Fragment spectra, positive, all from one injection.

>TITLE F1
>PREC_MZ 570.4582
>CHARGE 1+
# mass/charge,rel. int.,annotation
85.101,7,C6H13+
89.060,26,C4H9O2+
133.086,18,C6H13O3+
134.088,4,
177.110,8,
371.229,9,
541.343,4,
553.431,41,C29H61O9+
554.436,17,
570.458,100,precursor
C29H64NO9+; most likely C29H60O9 as [M+NH4]+. No structure assigned. Likely class: Organooxygen compounds. (p = 0.95). It comes off at 6.5 min.
Candidates for C29H60O9 [M+NH4]+, with the chance of each: CCCCCCCCCCCCCOCCOCCOCCOCCOCCOCCOCCOCCO, p=0.33; CC(C)CCCCCCCCCCOCCOCCOCCOCCOCCOCCOCCOCCO, p=0.07; not listed, p=0.60

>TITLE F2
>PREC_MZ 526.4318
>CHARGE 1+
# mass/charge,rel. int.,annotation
85.101,7,C6H13+
89.059,36,
113.135,5,
133.085,34,
177.112,14,
327.202,13,C14H31O8+
509.404,94,C27H57O8+
510.406,30,
511.409,9,
526.432,100,precursor
C27H60NO8+; most likely C27H56O8 as [M+NH4]+. No structure assigned. Likely class: Organooxygen compounds. (p = 0.91). It comes off at 6.5 min.
Candidates for C27H56O8 [M+NH4]+, with the chance of each: CCCCCCCCCCCCCOCCOCCOCCOCCOCCOCCOCCO, p=0.23; CC(C)CCCCCCCCCCOCCOCCOCCOCCOCCOCCOCCO, p=0.16; not listed, p=0.61

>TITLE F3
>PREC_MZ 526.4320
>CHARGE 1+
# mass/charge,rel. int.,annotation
85.100,6,C6H13+
89.059,19,
99.115,4,
133.086,20,
177.113,13,
315.294,6,
327.202,14,
509.404,92,C27H57O8+
510.407,27,
526.432,100,precursor
C27H60NO8+; most likely C27H56O8 as [M+NH4]+. No structure assigned. Likely class: Organooxygen compounds. (p = 0.91). It comes off at 6.5 min.
Candidates for C27H56O8 [M+NH4]+, with the chance of each: CCCCCCCCCCCCCOCCOCCOCCOCCOCCOCCOCCO, p=0.23; CC(C)CCCCCCCCCCOCCOCCOCCOCCOCCOCCOCCO, p=0.16; not listed, p=0.61

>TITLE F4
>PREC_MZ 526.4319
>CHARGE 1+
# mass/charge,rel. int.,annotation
85.101,13,C6H13+
89.060,36,
99.116,8,C7H15+
133.085,28,
177.112,17,
315.291,6,
327.201,15,C14H31O8+
509.405,90,C27H57O8+
510.406,28,
526.433,100,precursor
C27H60NO8+; most likely C27H56O8 as [M+NH4]+. No structure assigned. Likely class: Organooxygen compounds. (p = 0.90). It comes off at 6.6 min.
Candidates for C27H56O8 [M+NH4]+, with the chance of each: CCCCCCCCCCCCCOCCOCCOCCOCCOCCOCCOCCO, p=0.23; CC(C)CCCCCCCCCCOCCOCCOCCOCCOCCOCCOCCO, p=0.16; not listed, p=0.61

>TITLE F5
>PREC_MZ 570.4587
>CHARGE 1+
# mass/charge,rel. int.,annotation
85.101,4,C6H13+
89.060,22,C4H9O2+
113.132,4,C8H17+
133.086,17,C6H13O3+
177.113,9,
221.137,4,C10H21O5+
371.227,9,C16H35O9+
553.432,46,C29H61O9+
554.435,15,
570.458,100,precursor
C29H64NO9+; most likely C29H60O9 as [M+NH4]+. No structure assigned. Likely class: Organooxygen compounds. (p = 0.96). It comes off at 6.6 min.
Candidates for C29H60O9 [M+NH4]+, with the chance of each: CCCCCCCCCCCCCOCCOCCOCCOCCOCCOCCOCCOCCO, p=0.33; CC(C)CCCCCCCCCCOCCOCCOCCOCCOCCOCCOCCOCCO, p=0.07; not listed, p=0.60

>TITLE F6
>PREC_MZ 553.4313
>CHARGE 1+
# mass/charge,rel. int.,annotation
85.099,14,
89.060,53,C4H9O2+
133.085,73,C6H13O3+
177.112,43,C8H17O4+
183.212,14,
271.263,18,C17H35O2+
315.289,17,C19H39O3+
327.202,14,
371.229,32,
553.431,100,precursor
C29H61O9+; most likely C29H60O9 as [M+H]+. No structure assigned. Likely class: Organooxygen compounds. (p = 0.96). It comes off at 6.6 min.
Candidates for C29H60O9 [M+H]+, with the chance of each: CCCCCCCCCCCCCOCCOCCOCCOCCOCCOCCOCCOCCO, p=0.36; CC(C)CCCCCCCCCCOCCOCCOCCOCCOCCOCCOCCOCCO, p=0.05; not listed, p=0.59

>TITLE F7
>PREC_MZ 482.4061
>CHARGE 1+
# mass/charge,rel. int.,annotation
89.060,24,
133.086,17,
177.112,13,
271.262,5,
283.176,34,
465.379,100,C25H53O7+
466.380,27,
467.386,7,
482.406,53,precursor
C25H56NO7+; most likely C25H52O7 as [M+NH4]+. No structure assigned. Likely class: Organooxygen compounds. (p = 0.90). It comes off at 6.7 min.
Candidates for C25H52O7 [M+NH4]+, with the chance of each: CCCCCCCCCCCCCOCCOCCOCCOCCOCCOCCO, p=0.33; CC(C)CCCCCCCCCCOCCOCCOCCOCCOCCOCCO, p=0.15; not listed, p=0.52

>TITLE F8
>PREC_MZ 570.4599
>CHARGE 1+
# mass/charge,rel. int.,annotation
85.102,5,
89.059,23,C4H9O2+
133.086,17,C6H13O3+
177.109,11,
183.211,6,C13H27+
371.226,6,C16H35O9+
553.431,51,C29H61O9+
554.436,13,
555.445,4,
570.459,100,precursor
C29H64NO9+; most likely C29H60O9 as [M+NH4]+. No structure assigned. (p = 0.96). It comes off at 6.7 min.
Candidates for C29H60O9 [M+NH4]+, with the chance of each: CCCCCCCCCCCCCOCCOCCOCCOCCOCCOCCOCCOCCO, p=0.33; CC(C)CCCCCCCCCCOCCOCCOCCOCCOCCOCCOCCOCCO, p=0.07; not listed, p=0.60

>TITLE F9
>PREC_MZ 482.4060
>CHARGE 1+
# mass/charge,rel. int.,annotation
85.101,5,C6H13+
89.059,17,
133.086,18,
177.113,12,
271.262,5,
283.174,20,C12H27O7+
284.176,4,
465.378,100,C25H53O7+
466.381,30,
482.405,46,precursor
C25H56NO7+; most likely C25H52O7 as [M+NH4]+. No structure assigned. Likely class: Organooxygen compounds. (p = 0.90). It comes off at 6.7 min.
Candidates for C25H52O7 [M+NH4]+, with the chance of each: CCCCCCCCCCCCCOCCOCCOCCOCCOCCOCCO, p=0.33; CC(C)CCCCCCCCCCOCCOCCOCCOCCOCCOCCO, p=0.15; not listed, p=0.52

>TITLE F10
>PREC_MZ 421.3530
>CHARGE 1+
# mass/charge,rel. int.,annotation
85.101,15,C6H13+
89.059,58,
133.085,54,
151.095,9,C6H15O4+
177.114,15,
178.120,10,
180.990,14,
195.123,15,C8H19O5+
239.149,94,C10H23O6+
421.349,100,precursor
C23H49O6+; most likely C23H48O6 as [M+H]+. No structure assigned. Likely class: Organooxygen compounds. (p = 0.93). It comes off at 6.7 min.
Candidates for C23H48O6 [M+H]+, with the chance of each: 2-[2-[2-[2-(2-tridecoxyethoxy)ethoxy]ethoxy]ethoxy]ethanol, CCCCCCCCCCCCCOCCOCCOCCOCCOCCO, p=0.46; CC(C)CC(C)CC(C)CC(C)COCCOCCOCCOCCOCCO, p=0.04; CC(C)CC(C)CCCC(C)CCOCCOCCOCCOCCOCCO, p=0.03; not listed, p=0.47

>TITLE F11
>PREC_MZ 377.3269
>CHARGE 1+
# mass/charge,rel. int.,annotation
85.102,36,
89.059,83,
99.117,15,C7H15+
127.147,14,C9H19+
133.085,59,
177.113,26,
183.210,9,C13H27+
195.123,94,C8H19O5+
375.251,10,
377.323,100,precursor
C21H45O5+; most likely C21H44O5 as [M+H]+. No structure assigned. (p = 0.96). It comes off at 6.7 min.
Candidates for C21H44O5 [M+H]+, with the chance of each: 2-[2-[2-(2-tridecoxyethoxy)ethoxy]ethoxy]ethanol, CCCCCCCCCCCCCOCCOCCOCCOCCO, p=0.43; 2-[2-[2-[2-(11-methyldodecoxy)ethoxy]ethoxy]ethoxy]ethanol, CC(C)CCCCCCCCCCOCCOCCOCCOCCO, p=0.05; not listed, p=0.52

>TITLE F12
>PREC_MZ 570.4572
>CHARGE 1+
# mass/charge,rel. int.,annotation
85.103,6,
89.059,14,C4H9O2+
133.085,20,C6H13O3+
177.112,5,C8H17O4+
183.211,4,
271.262,4,C17H35O2+
371.225,7,C16H35O9+
553.430,49,C29H61O9+
554.433,15,
570.457,100,precursor
C29H64NO9+; most likely C29H60O9 as [M+NH4]+. No structure assigned. Likely class: Organooxygen compounds. (p = 0.96). It comes off at 6.7 min.
Candidates for C29H60O9 [M+NH4]+, with the chance of each: CCCCCCCCCCCCCOCCOCCOCCOCCOCCOCCOCCOCCO, p=0.33; CC(C)CCCCCCCCCCOCCOCCOCCOCCOCCOCCOCCOCCO, p=0.07; not listed, p=0.60

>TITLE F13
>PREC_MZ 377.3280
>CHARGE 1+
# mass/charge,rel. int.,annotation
89.059,56,
107.072,6,
133.085,47,
151.098,10,
177.109,24,
183.210,12,C13H27+
195.122,100,C8H19O5+
196.124,15,
271.268,6,
377.325,80,precursor
C21H45O5+; most likely C21H44O5 as [M+H]+. No structure assigned. Likely class: Organooxygen compounds. (p = 0.96). It comes off at 6.8 min.
Candidates for C21H44O5 [M+H]+, with the chance of each: 2-[2-[2-(2-tridecoxyethoxy)ethoxy]ethoxy]ethanol, CCCCCCCCCCCCCOCCOCCOCCOCCO, p=0.43; 2-[2-[2-[2-(11-methyldodecoxy)ethoxy]ethoxy]ethoxy]ethanol, CC(C)CCCCCCCCCCOCCOCCOCCOCCO, p=0.05; not listed, p=0.52

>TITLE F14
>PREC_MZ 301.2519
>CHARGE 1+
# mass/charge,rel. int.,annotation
81.033,82,C5H5O+
83.086,23,
93.069,18,C7H9+
95.049,100,C6H7O+
107.051,29,
109.099,15,
135.115,19,
165.137,17,
283.239,17,
301.252,76,precursor
The ion is C21H33O+. (p = 0.97). It comes off at 7.0 min.
Candidates for C21H32O [M+H]+, with the chance of each: Allylestrenol, C=CCC1(O)CCC2C3CCC4=CCCCC4C3CCC21C, p=0.30; 5alpha-Pregn-2-en-20-one, CC(=O)C1CCC2C3CCC4CC=CCC4(C)C3CCC12C, p=0.06; not listed, p=0.64

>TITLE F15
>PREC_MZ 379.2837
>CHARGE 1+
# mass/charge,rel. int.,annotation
81.033,24,C5H5O+
87.044,18,C4H7O2+
95.049,27,C6H7O+
95.086,16,C7H11+
113.060,61,C6H9O2+
121.101,23,C9H13+
219.211,34,C16H27+
301.253,100,C21H33O+
302.256,24,
319.263,43,C21H35O2+
The ion is C23H39O4+. (p = 1.00). It comes off at 7.1 min.

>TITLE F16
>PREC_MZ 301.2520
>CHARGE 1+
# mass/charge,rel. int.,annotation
81.033,77,C5H5O+
81.070,47,C6H9+
93.068,20,
95.049,59,C6H7O+
95.086,28,C7H11+
107.047,22,
135.117,25,C10H15+
149.129,22,
205.153,22,
301.252,100,precursor
The ion is C21H33O+. (p = 0.99). It comes off at 7.1 min.
Candidates for C21H32O [M+H]+, with the chance of each: Allylestrenol, C=CCC1(O)CCC2C3CCC4=CCCCC4C3CCC21C, p=0.30; 5alpha-Pregn-2-en-20-one, CC(=O)C1CCC2C3CCC4CC=CCC4(C)C3CCC12C, p=0.11; 2-[(1E,8Z,11Z)-heptadeca-1,8,11-trienyl]furan, CCCCCC=CCC=CCCCCCC=Cc1ccco1, p=0.05; CC12CCCC1C1CCC3CC(=CC=O)CCC3(C)C1CC2, p=0.03; not listed, p=0.51

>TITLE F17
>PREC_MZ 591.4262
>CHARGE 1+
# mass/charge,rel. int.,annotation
411.362,100,C29H47O+
412.366,29,
413.365,5,
429.373,7,C29H49O2+
589.429,8,
591.430,12,precursor
C35H59O7+; most likely C35H58O7 as [M+H]+. No structure assigned. (p = 0.95). It comes off at 7.1 min.
Candidates for C35H58O7 [M+H]+, with the chance of each: CCC(CCC(C)C1CCC2C3C(=O)C=C4CC(OC5OC(CO)C(O)C(O)C5O)CCC4(C)C3CCC12C)C(C)C, p=0.47; not listed, p=0.53

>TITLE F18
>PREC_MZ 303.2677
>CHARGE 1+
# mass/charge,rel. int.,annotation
81.033,69,C5H5O+
81.069,27,C6H9+
83.086,26,C6H11+
95.086,35,C7H11+
111.117,20,C8H15+
121.063,23,
121.101,23,C9H13+
131.086,20,C10H11+
173.130,19,
303.268,100,precursor
The ion is C21H35O+. (p = 1.00). It comes off at 7.2 min.
Candidates for C21H34O [M+H]+, with the chance of each: 2-[(8Z,11Z)-heptadeca-8,11-dienyl]furan, CCCCCC=CCC=CCCCCCCCc1ccco1, p=0.11; not listed, p=0.89

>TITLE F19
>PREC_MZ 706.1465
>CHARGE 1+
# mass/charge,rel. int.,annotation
158.965,7,C4FN2O2S+
226.952,26,
362.929,9,
365.141,3,
430.913,16,
498.906,3,
566.885,4,
704.143,5,
704.471,7,
706.148,100,precursor
Level 4: C26H30F2N5O14S+. It comes off at 10.5 min.

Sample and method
Species: Homo sapiens
Instrument: maXis
Sample metadata: material: feces
Title: Danone fermentation study
